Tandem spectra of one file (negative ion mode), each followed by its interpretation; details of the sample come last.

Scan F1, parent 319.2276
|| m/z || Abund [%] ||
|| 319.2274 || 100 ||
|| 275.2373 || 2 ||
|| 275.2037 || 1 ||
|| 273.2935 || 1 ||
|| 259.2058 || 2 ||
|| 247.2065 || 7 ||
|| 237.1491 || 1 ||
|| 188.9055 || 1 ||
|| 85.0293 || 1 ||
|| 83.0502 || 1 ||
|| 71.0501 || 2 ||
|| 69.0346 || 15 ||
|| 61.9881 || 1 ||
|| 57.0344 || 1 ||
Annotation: Composition C20H31O3-; not identified further. (p = 0.99). CE 27.5.
Assigned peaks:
- 57.0344: C3H5O-
- 69.0346: C4H5O-
- 71.0501: C4H7O-
- 237.1491: C14H21O3- loss of C6H10
- 247.2065: C17H27O- loss of C3H4O2
- 319.2274: C20H31O3- precursor

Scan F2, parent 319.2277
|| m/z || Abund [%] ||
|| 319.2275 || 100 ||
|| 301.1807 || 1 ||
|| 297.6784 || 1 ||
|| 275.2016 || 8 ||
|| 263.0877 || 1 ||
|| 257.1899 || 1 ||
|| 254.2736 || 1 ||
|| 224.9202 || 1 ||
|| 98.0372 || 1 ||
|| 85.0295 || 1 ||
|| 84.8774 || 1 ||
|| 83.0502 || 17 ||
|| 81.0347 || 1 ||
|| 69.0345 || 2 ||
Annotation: Composition C20H31O3-; not identified further. (p = 1.00). CE 27.5.
Assigned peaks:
- 69.0345: C4H5O-
- 81.0347: C5H5O-
- 83.0502: C5H7O-
- 85.0295: C4H5O2-
- 275.2016: C18H27O2- loss of C2H4O
- 319.2275: C20H31O3- precursor

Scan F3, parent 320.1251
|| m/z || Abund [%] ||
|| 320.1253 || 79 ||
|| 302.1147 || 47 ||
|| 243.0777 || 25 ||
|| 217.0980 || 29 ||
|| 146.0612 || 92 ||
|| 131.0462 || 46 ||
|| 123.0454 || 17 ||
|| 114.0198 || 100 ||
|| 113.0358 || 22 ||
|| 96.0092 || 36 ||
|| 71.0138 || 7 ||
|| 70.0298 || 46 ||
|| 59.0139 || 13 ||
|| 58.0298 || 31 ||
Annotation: C15H18N3O5-; most likely C15H19N3O5 as [M-H]-. No structure assigned. (p = 0.99). CE 27.5.
Ranked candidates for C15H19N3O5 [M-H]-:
- CC(=O)NC(Cc1ccccc1)C(=O)NC(CC(N)=O)C(=O)O (in silico) (0.23)
- none of these (0.77)
Assigned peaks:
- 58.0298: C2H4NO-
- 59.0139: C2H3O2-
- 70.0298: C3H4NO-
- 71.0138: C3H3O2-
- 96.0092: C4H2NO2-
- 113.0358: C4H5N2O2-
- 114.0198: C4H4NO3-
- 123.0454: C7H7O2-
- 131.0462: C4H7N2O3-
- 146.0612: C9H8NO-
- 217.0980: C12H13N2O2-
- 243.0777: C13H11N2O3- loss of C2H7NO2
- 302.1147: C15H16N3O4- loss of H2O
- 320.1253: C15H18N3O5- precursor

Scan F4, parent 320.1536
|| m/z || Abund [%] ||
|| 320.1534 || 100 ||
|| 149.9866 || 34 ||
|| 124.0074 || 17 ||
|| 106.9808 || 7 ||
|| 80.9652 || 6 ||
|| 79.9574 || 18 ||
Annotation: C14H26NO5S-; most likely C14H27NO5S as [M-H]-. No structure assigned. Likely class: Fatty Acyls. (p = 0.98). CE 27.5.
Assigned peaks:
- 80.9652: HO3S-
- 106.9808: C2H3O3S-
- 124.0074: C2H6NO3S-
- 149.9866: C3H4NO4S-
- 320.1534: C14H26NO5S- precursor

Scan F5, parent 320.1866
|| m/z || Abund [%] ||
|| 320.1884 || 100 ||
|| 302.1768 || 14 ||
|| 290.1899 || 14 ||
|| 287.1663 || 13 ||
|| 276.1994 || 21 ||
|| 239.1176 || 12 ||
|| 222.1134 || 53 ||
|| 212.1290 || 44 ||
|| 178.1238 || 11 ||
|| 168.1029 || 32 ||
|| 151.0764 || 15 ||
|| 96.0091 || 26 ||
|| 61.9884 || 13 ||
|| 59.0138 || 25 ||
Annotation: Composition C18H26NO4-; not identified further. (p = 0.98). CE 27.5.
Assigned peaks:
- 59.0138: C2H3O2-
- 96.0091: C4H2NO2-
- 151.0764: C9H11O2-
- 168.1029: C9H14NO2-
- 178.1238: C11H16NO-
- 212.1290: C11H18NO3-
- 222.1134: C12H16NO3- loss of C6H10O
- 239.1176: C12H17NO4-•
- 302.1768: C18H24NO3- loss of H2O
- 320.1884: C18H26NO4- precursor

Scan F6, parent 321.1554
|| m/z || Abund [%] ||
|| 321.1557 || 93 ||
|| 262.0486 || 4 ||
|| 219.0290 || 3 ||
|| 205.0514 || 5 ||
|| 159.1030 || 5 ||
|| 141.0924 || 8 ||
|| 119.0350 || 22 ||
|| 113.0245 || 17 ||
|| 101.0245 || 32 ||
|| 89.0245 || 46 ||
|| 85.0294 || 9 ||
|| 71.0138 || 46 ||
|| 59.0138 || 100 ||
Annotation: C14H25O8-; most likely C14H26O8 as [M-H]-. No structure assigned. (p = 0.98). CE 27.5.
Assigned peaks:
- 59.0138: C2H3O2-
- 71.0138: C3H3O2-
- 85.0294: C4H5O2-
- 89.0245: C3H5O3-
- 101.0245: C4H5O3-
- 113.0245: C5H5O3-
- 119.0350: C4H7O4-
- 141.0924: C8H13O2-
- 159.1030: C8H15O3-
- 205.0514: C11H9O4-
- 321.1557: C14H25O8- precursor

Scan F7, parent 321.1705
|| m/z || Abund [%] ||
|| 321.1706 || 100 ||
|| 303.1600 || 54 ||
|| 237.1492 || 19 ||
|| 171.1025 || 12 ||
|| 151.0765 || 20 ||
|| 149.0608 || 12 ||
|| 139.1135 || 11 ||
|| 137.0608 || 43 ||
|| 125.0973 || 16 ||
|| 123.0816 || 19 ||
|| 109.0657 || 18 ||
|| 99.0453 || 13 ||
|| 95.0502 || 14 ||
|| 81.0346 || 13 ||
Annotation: C18H25O5-; most likely C18H26O5 as [M-H]-. No structure assigned. (p = 0.99). CE 27.5.
Assigned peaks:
- 81.0346: C5H5O-
- 95.0502: C6H7O-
- 99.0453: C5H7O2-
- 109.0657: C7H9O-
- 123.0816: C8H11O-
- 125.0973: C8H13O-
- 137.0608: C8H9O2-
- 139.1135: C9H15O-
- 149.0608: C9H9O2-
- 151.0765: C9H11O2-
- 171.1025: C9H15O3-
- 237.1492: C14H21O3- loss of C4H4O2
- 303.1600: C18H23O4- loss of H2O
- 321.1706: C18H25O5- precursor

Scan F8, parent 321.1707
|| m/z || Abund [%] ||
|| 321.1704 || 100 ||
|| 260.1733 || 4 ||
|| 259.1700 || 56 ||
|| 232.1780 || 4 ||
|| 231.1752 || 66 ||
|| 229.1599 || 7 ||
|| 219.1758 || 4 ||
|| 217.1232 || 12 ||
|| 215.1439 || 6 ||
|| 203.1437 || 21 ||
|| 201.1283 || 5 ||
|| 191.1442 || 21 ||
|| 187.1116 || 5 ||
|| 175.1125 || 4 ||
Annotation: C18H25O5-; most likely C18H26O5 as [M-H]-. No structure assigned. (p = 0.99). CE 27.5.
Assigned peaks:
- 175.1125: C12H15O-
- 191.1442: C13H19O-
- 201.1283: C14H17O-
- 203.1437: C14H19O-
- 215.1439: C15H19O-
- 217.1232: C14H17O2-
- 219.1758: C15H23O-
- 229.1599: C16H21O- loss of C2H4O4
- 231.1752: C16H23O- loss of C2H2O4
- 259.1700: C17H23O2- loss of CH2O3
- 321.1704: C18H25O5- precursor

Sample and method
Species named by the depositors: Sagittaria trifolia
Acquired on: Q Exactive
Title: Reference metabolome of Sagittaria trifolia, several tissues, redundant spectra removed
